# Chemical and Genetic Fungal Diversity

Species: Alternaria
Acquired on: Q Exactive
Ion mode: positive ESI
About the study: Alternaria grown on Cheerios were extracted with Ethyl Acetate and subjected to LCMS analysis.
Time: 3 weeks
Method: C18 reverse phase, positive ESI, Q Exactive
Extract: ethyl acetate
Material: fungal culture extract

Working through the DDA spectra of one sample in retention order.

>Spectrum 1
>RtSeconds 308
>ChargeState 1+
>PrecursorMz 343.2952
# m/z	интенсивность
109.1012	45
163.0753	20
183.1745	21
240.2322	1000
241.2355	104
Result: Peaks explained: 240.2322 C15H30NO+, 109.1012 C8H13+. Ion formula C19H39N2O3+; adduct and structure open.

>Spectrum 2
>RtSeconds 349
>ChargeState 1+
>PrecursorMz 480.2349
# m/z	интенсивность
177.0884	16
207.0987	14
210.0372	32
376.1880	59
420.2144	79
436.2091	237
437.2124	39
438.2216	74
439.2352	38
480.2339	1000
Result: Fragments: 436.2091 C24H31NNaO5+, 420.2144 C24H31NNaO4+, 376.1880 C22H27NNaO3+. Likely formula C26H35NO6 ([M+Na]+, ion C26H35NNaO6+).

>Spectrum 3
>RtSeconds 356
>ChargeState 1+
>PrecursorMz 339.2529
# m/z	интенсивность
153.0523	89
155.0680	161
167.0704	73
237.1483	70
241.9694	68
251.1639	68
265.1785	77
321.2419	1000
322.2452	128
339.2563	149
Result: Fragment formulas: 321.2419 C20H33O3+, 251.1639 C15H23O3+, 237.1483 C14H21O3+, 167.0704 C9H11O3+. Likely formula C20H34O4 ([M+H]+, ion C20H35O4+).

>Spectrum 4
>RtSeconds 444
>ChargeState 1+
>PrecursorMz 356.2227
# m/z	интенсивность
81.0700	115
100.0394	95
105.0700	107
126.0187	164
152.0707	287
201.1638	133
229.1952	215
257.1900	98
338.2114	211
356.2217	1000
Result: Fragment formulas: 338.2114 C22H28NO2+, 229.1952 C17H25+, 201.1638 C15H21+, 152.0707 C8H10NO2+, 126.0187 C5H4NO3+, 81.0700 C6H9+. Ion formula probably C22H30NO3+.

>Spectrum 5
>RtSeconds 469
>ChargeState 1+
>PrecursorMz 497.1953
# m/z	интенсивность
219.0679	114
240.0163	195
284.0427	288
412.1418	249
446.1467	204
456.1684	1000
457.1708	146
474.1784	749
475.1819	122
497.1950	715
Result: Unknown.

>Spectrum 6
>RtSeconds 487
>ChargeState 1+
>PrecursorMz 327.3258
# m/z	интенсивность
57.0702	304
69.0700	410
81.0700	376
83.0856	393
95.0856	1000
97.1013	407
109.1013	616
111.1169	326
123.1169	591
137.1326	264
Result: Fragment formulas: 109.1013 C8H13+, 95.0856 C7H11+. Likely formula C21H42O2 ([M+H]+, ion C21H43O2+).

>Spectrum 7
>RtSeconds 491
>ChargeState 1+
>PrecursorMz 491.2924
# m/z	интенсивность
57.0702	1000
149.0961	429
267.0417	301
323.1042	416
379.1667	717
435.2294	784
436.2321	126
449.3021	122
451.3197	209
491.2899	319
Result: Fragment formulas: 435.2294 C24H36O5P+, 57.0702 C4H9+. Likely formula C28H43O5P ([M+H]+, ion C28H44O5P+).

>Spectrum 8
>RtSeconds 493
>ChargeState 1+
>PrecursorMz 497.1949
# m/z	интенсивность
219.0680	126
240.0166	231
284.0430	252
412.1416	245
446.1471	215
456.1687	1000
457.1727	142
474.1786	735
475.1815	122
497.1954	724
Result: Unassigned.

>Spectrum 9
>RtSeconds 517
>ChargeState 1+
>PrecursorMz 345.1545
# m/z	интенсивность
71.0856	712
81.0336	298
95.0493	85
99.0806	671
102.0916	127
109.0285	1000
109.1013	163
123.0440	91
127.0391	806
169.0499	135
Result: Peaks explained: 127.0391 C6H7O3+, 109.1013 C8H13+, 109.0285 C6H5O2+, 99.0806 C6H11O+, 81.0336 C5H5O+, 71.0856 C5H11+. Ion formula probably C16H25O8+.

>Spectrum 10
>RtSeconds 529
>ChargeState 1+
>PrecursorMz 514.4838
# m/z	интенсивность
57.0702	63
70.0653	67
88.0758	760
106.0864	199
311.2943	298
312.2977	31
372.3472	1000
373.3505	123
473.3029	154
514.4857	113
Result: Assigned ions: 372.3472 C22H46NO3+, 311.2943 C20H39O2+, 57.0702 C4H9+. Formula only (level 4): ion C31H64NO4+; adduct uncertain.

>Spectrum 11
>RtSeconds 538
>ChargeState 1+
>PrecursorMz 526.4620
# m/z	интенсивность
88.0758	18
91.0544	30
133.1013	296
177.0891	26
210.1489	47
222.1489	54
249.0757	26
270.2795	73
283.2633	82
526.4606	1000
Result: Fragment formulas: 283.2633 C18H35O2+, 270.2795 C17H36NO+, 222.1489 C13H20NO2+, 210.1489 C12H20NO2+, 133.1013 C10H13+, 91.0544 C7H7+. Ion formula probably C35H60NO2+.

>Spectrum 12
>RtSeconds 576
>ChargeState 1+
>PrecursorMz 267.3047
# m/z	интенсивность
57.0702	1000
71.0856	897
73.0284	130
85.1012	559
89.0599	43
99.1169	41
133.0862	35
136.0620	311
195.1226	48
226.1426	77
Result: Peaks explained: 85.1012 C6H13+, 71.0856 C5H11+, 57.0702 C4H9+. Ion formula C19H39+; adduct and structure open.

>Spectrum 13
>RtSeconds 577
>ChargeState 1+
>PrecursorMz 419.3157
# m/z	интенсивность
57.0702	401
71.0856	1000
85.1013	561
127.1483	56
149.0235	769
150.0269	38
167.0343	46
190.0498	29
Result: Fragments: 167.0343 C8H7O4+, 149.0235 C8H5O3+, 127.1483 C9H19+, 85.1013 C6H13+, 71.0856 C5H11+, 57.0702 C4H9+. Ion formula C26H43O4+; adduct and structure open.

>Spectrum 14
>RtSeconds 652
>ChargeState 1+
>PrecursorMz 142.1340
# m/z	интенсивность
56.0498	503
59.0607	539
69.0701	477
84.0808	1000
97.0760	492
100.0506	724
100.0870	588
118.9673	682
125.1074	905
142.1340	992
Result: Main product ions: 125.1074 C7H13N2+, 100.0870 C4H10N3+, 84.0808 C5H10N+, 59.0607 C2H7N2+. Ion formula C7H16N3+; adduct and structure open.

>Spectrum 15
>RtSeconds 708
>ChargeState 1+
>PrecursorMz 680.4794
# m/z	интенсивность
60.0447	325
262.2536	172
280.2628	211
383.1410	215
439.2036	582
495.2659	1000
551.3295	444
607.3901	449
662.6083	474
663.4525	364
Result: Main product ions: 607.3901 C38H56O4P+, 551.3295 C34H48O4P+, 495.2659 C30H40O4P+, 439.2036 C26H32O4P+. Ion formula C42H67NO4P+; adduct and structure open.

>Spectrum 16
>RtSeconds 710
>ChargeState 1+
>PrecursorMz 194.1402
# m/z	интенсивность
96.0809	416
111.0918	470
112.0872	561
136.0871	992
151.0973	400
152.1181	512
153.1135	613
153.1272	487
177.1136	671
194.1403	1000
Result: Assigned ions: 153.1135 C7H13N4+, 136.0871 C7H10N3+, 112.0872 C5H10N3+. Ion formula probably C9H16N5+.
